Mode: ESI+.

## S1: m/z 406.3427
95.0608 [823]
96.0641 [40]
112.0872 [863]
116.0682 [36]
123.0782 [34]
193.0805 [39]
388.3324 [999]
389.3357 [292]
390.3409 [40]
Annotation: C24H44N3O2+; most likely C24H43N3O2 as [M+H]+. No structure assigned. RT = 6.0 min.
Annotated peaks: 95.0608 C5H7N2+ | 112.0872 C5H10N3+ | 388.3324 C24H42N3O+

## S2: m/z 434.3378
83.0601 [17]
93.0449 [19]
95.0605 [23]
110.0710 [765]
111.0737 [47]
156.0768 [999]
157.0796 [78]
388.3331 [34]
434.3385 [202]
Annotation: The ion is C25H44N3O3+. RT = 6.8 min.
Annotated peaks: 110.0710 C5H8N3+ | 156.0768 C6H10N3O2+ | 434.3385 precursor

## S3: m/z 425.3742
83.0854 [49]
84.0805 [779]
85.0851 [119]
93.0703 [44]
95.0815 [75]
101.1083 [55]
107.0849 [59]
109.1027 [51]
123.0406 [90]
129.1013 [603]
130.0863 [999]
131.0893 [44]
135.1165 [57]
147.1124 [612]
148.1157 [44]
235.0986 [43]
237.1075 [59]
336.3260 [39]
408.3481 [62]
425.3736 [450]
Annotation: C25H49N2O3+; most likely C25H48N2O3 as [M+H]+. No structure assigned. RT = 6.8 min.
Annotated peaks: 83.0854 C6H11+ | 84.0805 C5H10N+ | 93.0703 C7H9+ | 107.0849 C8H11+ | 129.1013 C6H13N2O+ | 130.0863 C6H12NO2+ | 135.1165 C10H15+ | 147.1124 C6H15N2O2+ | 408.3481 C25H46NO3+ | 425.3736 precursor

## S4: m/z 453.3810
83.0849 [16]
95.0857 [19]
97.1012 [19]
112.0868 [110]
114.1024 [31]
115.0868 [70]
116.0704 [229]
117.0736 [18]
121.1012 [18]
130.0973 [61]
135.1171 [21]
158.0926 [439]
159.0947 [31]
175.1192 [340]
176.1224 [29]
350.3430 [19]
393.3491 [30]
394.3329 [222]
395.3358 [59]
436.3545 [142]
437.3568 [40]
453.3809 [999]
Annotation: C25H49N4O3+; most likely C25H48N4O3 as [M+H]+. No structure assigned. RT = 6.9 min.
Annotated peaks: 95.0857 C7H11+ | 97.1012 C7H13+ | 112.0868 C5H10N3+ | 114.1024 C5H12N3+ | 115.0868 C5H11N2O+ | 116.0704 C5H10NO2+ | 121.1012 C9H13+ | 130.0973 C5H12N3O+ | 135.1171 C10H15+ | 158.0926 C6H12N3O2+ | 175.1192 C6H15N4O2+ | 436.3545 C25H46N3O3+ | 453.3809 precursor

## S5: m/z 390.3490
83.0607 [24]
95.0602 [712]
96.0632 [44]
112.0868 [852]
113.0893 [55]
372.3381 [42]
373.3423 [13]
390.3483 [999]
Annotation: C24H44N3O+; most likely C24H43N3O as [M+H]+. No structure assigned. Likely class: Fatty Acyls. RT = 7.0 min.
Annotated peaks: 95.0602 C5H7N2+ | 112.0868 C5H10N3+ | 372.3381 C24H42N3+ | 390.3483 precursor

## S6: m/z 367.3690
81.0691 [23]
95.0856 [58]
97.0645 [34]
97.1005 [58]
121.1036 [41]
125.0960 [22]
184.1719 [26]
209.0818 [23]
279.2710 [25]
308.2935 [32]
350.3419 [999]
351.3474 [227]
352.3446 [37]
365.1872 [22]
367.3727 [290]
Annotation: Lipid FA 19:1 amide of putrescine (C23H46N2O, [M+H]+); chains and positions are not fixed. RT = 7.0 min.
Annotated peaks: 95.0856 C7H11+ | 97.1005 C7H13+ | 350.3419 C23H44NO+ | 367.3727 precursor

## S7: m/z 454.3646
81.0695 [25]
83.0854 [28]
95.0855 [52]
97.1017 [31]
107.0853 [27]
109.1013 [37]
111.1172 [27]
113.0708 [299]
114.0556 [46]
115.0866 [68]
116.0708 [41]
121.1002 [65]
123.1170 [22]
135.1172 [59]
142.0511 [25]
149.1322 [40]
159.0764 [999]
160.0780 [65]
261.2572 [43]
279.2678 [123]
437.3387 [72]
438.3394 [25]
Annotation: C25H48N3O4+; most likely C25H47N3O4 as [M+H]+. No structure assigned. RT = 7.8 min.
Annotated peaks: 95.0855 C7H11+ | 113.0708 C5H9N2O+ | 114.0556 C5H8NO2+ | 115.0866 C5H11N2O+ | 116.0708 C5H10NO2+ | 121.1002 C9H13+ | 135.1172 C10H15+ | 159.0764 C6H11N2O3+ | 261.2572 C19H33+ | 279.2678 C19H35O+ | 437.3387 C25H45N2O4+

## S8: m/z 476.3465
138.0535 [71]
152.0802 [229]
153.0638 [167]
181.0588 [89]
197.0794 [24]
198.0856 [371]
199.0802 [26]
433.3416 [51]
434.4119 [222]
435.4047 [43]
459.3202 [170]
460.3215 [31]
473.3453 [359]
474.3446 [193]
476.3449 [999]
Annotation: C25H47N3NaO4+; most likely C25H47N3O4 as [M+Na]+. No structure assigned. Likely class: Carboxylic acids and derivatives. RT = 7.9 min.
Annotated peaks: 138.0535 C5H9NNaO2+ | 152.0802 C5H11N3NaO+ | 153.0638 C5H10N2NaO2+ | 181.0588 C6H10N2NaO3+ | 198.0856 C6H13N3NaO3+ | 459.3202 C25H44N2NaO4+ | 476.3449 precursor

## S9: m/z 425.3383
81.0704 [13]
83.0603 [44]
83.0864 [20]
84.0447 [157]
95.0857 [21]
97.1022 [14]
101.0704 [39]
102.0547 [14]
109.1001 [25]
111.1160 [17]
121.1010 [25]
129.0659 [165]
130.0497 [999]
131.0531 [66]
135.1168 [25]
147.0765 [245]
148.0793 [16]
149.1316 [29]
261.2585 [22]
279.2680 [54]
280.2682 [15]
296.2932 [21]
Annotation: The ion is C24H45N2O4+. RT = 7.9 min.
Annotated peaks: 83.0603 C4H7N2+ | 84.0447 C4H6NO+ | 129.0659 C5H9N2O2+ | 130.0497 C5H8NO3+ | 147.0765 C5H11N2O3+ | 279.2680 C19H35O+

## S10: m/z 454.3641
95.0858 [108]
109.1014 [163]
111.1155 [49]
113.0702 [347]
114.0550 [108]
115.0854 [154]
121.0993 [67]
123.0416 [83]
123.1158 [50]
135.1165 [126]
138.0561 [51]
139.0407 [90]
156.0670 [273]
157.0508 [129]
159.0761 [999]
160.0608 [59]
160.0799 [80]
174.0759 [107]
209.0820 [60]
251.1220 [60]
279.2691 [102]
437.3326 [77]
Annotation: C25H48N3O4+; most likely C25H47N3O4 as [M+H]+. No structure assigned. RT = 7.9 min.
Annotated peaks: 95.0858 C7H11+ | 109.1014 C8H13+ | 113.0702 C5H9N2O+ | 114.0550 C5H8NO2+ | 135.1165 C10H15+ | 159.0761 C6H11N2O3+ | 160.0608 C6H10NO4+ | 174.0759 C7H12NO4+ | 279.2691 C19H35O+

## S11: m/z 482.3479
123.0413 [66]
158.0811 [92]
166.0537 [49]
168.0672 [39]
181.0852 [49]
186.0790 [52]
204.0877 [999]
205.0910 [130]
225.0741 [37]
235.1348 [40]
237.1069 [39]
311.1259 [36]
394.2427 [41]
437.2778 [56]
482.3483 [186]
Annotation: Unknown. RT = 7.9 min

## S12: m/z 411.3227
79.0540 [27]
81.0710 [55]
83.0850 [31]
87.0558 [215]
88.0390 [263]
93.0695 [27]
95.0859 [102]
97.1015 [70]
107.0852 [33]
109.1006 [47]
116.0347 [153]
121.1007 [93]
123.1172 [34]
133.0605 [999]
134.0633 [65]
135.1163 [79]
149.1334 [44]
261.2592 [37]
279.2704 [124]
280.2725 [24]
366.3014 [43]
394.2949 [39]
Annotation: The ion is C23H43N2O4+. Likely class: Carboxylic acids and derivatives. RT = 7.9 min.
Annotated peaks: 87.0558 C3H7N2O+ | 88.0390 C3H6NO2+ | 95.0859 C7H11+ | 97.1015 C7H13+ | 109.1006 C8H13+ | 116.0347 C4H6NO3+ | 121.1007 C9H13+ | 133.0605 C4H9N2O3+ | 135.1163 C10H15+ | 149.1334 C11H17+ | 366.3014 C22H40NO3+

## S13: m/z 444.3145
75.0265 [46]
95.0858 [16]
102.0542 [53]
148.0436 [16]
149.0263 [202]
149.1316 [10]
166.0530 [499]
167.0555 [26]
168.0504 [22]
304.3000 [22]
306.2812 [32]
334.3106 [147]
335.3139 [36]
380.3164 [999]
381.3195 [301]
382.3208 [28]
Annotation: The ion is C24H46NO4S+. RT = 8.0 min.
Annotated peaks: 75.0265 C3H7S+ | 102.0542 C4H8NO2+ | 149.0263 C5H9O3S+ | 166.0530 C5H12NO3S+ | 334.3106 C22H40NO+ | 380.3164 C23H42NO3+

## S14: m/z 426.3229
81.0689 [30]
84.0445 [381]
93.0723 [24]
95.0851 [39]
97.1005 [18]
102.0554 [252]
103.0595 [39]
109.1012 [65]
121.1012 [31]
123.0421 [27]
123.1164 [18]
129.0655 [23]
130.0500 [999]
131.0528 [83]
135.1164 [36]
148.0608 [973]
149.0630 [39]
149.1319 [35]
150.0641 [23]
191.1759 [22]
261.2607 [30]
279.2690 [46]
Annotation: C24H44NO5+; most likely C24H43NO5 as [M+H]+. No structure assigned. RT = 8.1 min.
Annotated peaks: 84.0445 C4H6NO+ | 102.0554 C4H8NO2+ | 109.1012 C8H13+ | 130.0500 C5H8NO3+ | 148.0608 C5H10NO4+ | 279.2690 C19H35O+

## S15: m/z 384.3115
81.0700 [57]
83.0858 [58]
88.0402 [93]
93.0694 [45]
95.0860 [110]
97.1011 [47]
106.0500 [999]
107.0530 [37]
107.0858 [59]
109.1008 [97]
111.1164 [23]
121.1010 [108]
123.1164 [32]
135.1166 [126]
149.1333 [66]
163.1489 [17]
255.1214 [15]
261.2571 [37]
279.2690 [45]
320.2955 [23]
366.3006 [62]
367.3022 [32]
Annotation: The ion is C22H42NO4+. Likely class: Carboxylic acids and derivatives. RT = 8.2 min.
Annotated peaks: 81.0700 C6H9+ | 83.0858 C6H11+ | 88.0402 C3H6NO2+ | 93.0694 C7H9+ | 95.0860 C7H11+ | 97.1011 C7H13+ | 106.0500 C3H8NO3+ | 107.0858 C8H11+ | 109.1008 C8H13+ | 121.1010 C9H13+ | 135.1166 C10H15+ | 149.1333 C11H17+ | 279.2690 C19H35O+ | 366.3006 C22H40NO3+

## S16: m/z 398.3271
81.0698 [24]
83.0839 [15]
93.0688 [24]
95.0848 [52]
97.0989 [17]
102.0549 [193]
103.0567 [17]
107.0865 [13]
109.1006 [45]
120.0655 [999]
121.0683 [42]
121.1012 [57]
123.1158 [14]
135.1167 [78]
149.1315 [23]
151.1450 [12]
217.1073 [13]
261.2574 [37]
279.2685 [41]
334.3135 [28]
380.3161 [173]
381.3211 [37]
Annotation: The ion is C23H44NO4+. RT = 8.2 min.
Annotated peaks: 95.0848 C7H11+ | 102.0549 C4H8NO2+ | 109.1006 C8H13+ | 120.0655 C4H10NO3+ | 121.1012 C9H13+ | 135.1167 C10H15+ | 279.2685 C19H35O+ | 380.3161 C23H42NO3+

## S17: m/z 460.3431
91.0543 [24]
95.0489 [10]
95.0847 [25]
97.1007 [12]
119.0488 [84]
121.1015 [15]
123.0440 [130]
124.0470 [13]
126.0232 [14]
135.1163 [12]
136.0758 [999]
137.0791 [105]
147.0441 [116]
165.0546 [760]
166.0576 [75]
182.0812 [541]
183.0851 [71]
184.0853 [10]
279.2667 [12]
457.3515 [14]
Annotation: The ion is C28H46NO4+. Likely class: Carboxylic acids and derivatives. RT = 8.4 min.
Annotated peaks: 119.0488 C8H7O+ | 136.0758 C8H10NO+ | 147.0441 C9H7O2+ | 165.0546 C9H9O3+ | 182.0812 C9H12NO3+

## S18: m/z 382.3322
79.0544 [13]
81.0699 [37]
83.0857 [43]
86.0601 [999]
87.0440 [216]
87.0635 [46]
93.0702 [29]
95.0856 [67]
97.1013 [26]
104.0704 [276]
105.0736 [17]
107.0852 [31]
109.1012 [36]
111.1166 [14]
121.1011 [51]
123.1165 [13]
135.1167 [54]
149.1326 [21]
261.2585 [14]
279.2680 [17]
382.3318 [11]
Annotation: The ion is C23H44NO3+. Likely class: Carboxylic acids and derivatives. RT = 8.5 min.
Annotated peaks: 83.0857 C6H11+ | 86.0601 C4H8NO+ | 87.0440 C4H7O2+ | 95.0856 C7H11+ | 104.0704 C4H10NO2+ | 121.1011 C9H13+ | 135.1167 C10H15+ | 382.3318 precursor

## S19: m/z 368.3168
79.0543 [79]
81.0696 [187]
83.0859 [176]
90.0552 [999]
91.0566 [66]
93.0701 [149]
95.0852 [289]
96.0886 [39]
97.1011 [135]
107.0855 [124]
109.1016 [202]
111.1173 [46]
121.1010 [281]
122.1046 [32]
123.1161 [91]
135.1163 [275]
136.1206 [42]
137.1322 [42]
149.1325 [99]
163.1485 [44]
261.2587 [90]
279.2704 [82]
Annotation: The ion is C22H42NO3+. May be an in-source fragment. RT = 8.7 min.
Annotated peaks: 79.0543 C6H7+ | 81.0696 C6H9+ | 83.0859 C6H11+ | 90.0552 C3H8NO2+ | 93.0701 C7H9+ | 95.0852 C7H11+ | 97.1011 C7H13+ | 107.0855 C8H11+ | 109.1016 C8H13+ | 111.1173 C8H15+ | 121.1010 C9H13+ | 123.1161 C9H15+ | 135.1163 C10H15+ | 137.1322 C10H17+ | 149.1325 C11H17+ | 163.1485 C12H19+

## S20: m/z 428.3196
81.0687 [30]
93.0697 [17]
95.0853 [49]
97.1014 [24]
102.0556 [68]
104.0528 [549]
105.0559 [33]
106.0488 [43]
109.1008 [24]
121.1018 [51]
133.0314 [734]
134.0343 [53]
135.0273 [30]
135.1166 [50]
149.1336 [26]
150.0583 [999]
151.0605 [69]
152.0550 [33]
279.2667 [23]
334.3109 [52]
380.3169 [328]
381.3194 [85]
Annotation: C24H46NO3S+; most likely C24H45NO3S as [M+H]+. No structure assigned. RT = 8.9 min.
Annotated peaks: 95.0853 C7H11+ | 102.0556 C4H8NO2+ | 104.0528 C4H10NS+ | 121.1018 C9H13+ | 133.0314 C5H9O2S+ | 135.1166 C10H15+ | 150.0583 C5H12NO2S+ | 334.3109 C22H40NO+ | 380.3169 C23H42NO3+

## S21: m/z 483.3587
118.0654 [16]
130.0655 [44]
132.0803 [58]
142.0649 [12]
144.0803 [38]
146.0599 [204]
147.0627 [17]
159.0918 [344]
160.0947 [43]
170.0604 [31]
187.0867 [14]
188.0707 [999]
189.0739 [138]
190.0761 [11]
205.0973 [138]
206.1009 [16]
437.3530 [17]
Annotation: The ion is C30H47N2O3+. RT = 8.9 min.
Annotated peaks: 130.0655 C9H8N+ | 132.0803 C9H10N+ | 146.0599 C9H8NO+ | 159.0918 C10H11N2+ | 188.0707 C11H10NO2+ | 205.0973 C11H13N2O2+

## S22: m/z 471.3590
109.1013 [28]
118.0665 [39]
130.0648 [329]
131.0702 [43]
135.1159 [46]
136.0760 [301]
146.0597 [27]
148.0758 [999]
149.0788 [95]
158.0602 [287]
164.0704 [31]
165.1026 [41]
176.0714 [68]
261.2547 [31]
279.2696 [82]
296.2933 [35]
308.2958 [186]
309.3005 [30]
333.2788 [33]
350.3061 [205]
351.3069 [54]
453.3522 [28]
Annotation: The ion is C29H47N2O3+. RT = 9.2 min.
Annotated peaks: 130.0648 C9H8N+ | 135.1159 C10H15+ | 136.0760 C8H10NO+ | 148.0758 C9H10NO+ | 158.0602 C10H8NO+ | 165.1026 C9H13N2O+ | 176.0714 C10H10NO2+ | 308.2958 C20H38NO+ | 350.3061 C22H40NO2+

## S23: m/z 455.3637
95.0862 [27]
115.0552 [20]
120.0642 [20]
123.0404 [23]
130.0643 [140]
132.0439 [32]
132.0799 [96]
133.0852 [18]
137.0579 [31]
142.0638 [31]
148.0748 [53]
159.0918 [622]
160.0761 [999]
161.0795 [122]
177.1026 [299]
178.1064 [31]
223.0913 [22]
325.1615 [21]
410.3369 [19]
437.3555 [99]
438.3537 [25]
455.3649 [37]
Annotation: C29H47N2O2+; most likely C29H46N2O2 as [M+H]+. No structure assigned. RT = 9.3 min.
Annotated peaks: 130.0643 C9H8N+ | 132.0799 C9H10N+ | 148.0748 C9H10NO+ | 159.0918 C10H11N2+ | 160.0761 C10H10NO+ | 177.1026 C10H13N2O+ | 455.3649 precursor

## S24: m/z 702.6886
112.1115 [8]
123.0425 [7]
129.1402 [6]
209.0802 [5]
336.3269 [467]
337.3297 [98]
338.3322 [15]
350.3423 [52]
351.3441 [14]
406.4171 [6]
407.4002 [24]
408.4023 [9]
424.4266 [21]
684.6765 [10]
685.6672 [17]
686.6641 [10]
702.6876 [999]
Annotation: C45H88N3O2+; most likely C45H87N3O2 as [M+H]+. No structure assigned. RT = 9.7 min.
Annotated peaks: 336.3269 C22H42NO+ | 350.3423 C23H44NO+ | 407.4002 C26H51N2O+ | 424.4266 C26H54N3O+ | 702.6876 precursor
Possible structures for C45H87N3O2 [M+H]+ (probability): 0.13 CCCCCCCCC=CCCCCCCCCC(=O)NCCCCNCCCNC(=O)CCCCCCCCC=CCCCCCCCC (in silico) | 0.87 other

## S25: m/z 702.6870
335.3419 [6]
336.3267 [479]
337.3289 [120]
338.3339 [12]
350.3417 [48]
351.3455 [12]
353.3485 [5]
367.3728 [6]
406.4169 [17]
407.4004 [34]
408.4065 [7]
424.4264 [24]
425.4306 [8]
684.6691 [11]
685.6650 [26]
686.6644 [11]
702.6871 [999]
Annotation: C45H88N3O2+; most likely C45H87N3O2 as [M+H]+. No structure assigned. RT = 9.7 min.
Annotated peaks: 336.3267 C22H42NO+ | 350.3417 C23H44NO+ | 407.4004 C26H51N2O+ | 424.4264 C26H54N3O+ | 702.6871 precursor
Possible structures for C45H87N3O2 [M+H]+ (probability): 0.13 CCCCCCCCC=CCCCCCCCCC(=O)NCCCCNCCCNC(=O)CCCCCCCCC=CCCCCCCCC (in silico) | 0.87 other

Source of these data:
Instrument: maXis
Study design: Crude synthetic mixtures of N-acyl amides, made with fatty acids of different chain lengths and unsaturation, were analysed by LC-MS/MS. The spectra serve as reference standards for reverse metabolomics searches of public datasets. There is no biological comparison.
Run type: standard
Material: synthetic N-acyl amide mixture from C19:1 fatty acid
Method: LC-MS/MS positive mode, maXis Q-ToF
Project: Synthetic mixtures of acyl amides
Tags: acyl amides, lipid
Accession: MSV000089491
